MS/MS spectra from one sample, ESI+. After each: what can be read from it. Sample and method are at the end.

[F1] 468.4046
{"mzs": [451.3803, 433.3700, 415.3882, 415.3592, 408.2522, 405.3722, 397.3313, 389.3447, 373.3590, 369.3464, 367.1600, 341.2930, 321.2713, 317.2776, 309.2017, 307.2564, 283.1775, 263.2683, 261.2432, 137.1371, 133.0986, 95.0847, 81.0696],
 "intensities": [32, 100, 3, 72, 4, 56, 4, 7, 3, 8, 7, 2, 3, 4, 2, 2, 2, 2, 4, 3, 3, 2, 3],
 "ion": ["C28H51O4+ loss of NH3", "C28H49O3+ loss of H2O + NH3", "", "C28H47O2+ loss of 2 H2O + NH3", "", "C27H49O2+ loss of CH5NO2", "C24H45O4+ loss of C4H9N", "", "", "", "", "", "", "", "", "", "", "", "C15H33O3+", "", "", "", ""]}
Precursor ion composition C28H54NO4+; no structure assigned. RT = 154 s

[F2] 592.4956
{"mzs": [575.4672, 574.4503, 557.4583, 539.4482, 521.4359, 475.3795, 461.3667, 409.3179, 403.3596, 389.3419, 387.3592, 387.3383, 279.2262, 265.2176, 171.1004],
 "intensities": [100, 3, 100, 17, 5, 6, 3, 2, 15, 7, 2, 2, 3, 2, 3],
 "ion": ["C36H63O5+ loss of NH3", "", "C36H61O4+ loss of H2O + NH3", "C36H59O3+ loss of 2 H2O + NH3", "C36H57O2+ loss of H9NO3", "C30H51O4+", "", "", "", "C26H45O2+", "", "", "", "", ""]}
Ion C36H66NO5+, likely [M+NH4]+ of C36H62O5; structure open. (p = 0.92). RT = 159 s

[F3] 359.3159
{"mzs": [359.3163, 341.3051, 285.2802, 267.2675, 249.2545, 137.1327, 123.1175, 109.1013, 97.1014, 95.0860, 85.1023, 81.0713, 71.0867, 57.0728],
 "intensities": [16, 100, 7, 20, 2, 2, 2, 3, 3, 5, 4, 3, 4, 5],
 "ion": ["precursor", "C21H41O3+ loss of H2O", "C18H37O2+ loss of C3H6O2", "C18H35O+ loss of C3H8O3", "", "C10H17+", "C9H15+", "C8H13+", "C7H13+", "C7H11+", "", "", "", ""]}
Tentative: MG 18:0 (C21H42O4, [M+H]+). Class: monoacylglycerol. RT = 221 s

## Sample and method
Species: Homo sapiens
Sample metadata: material: plasma
Project: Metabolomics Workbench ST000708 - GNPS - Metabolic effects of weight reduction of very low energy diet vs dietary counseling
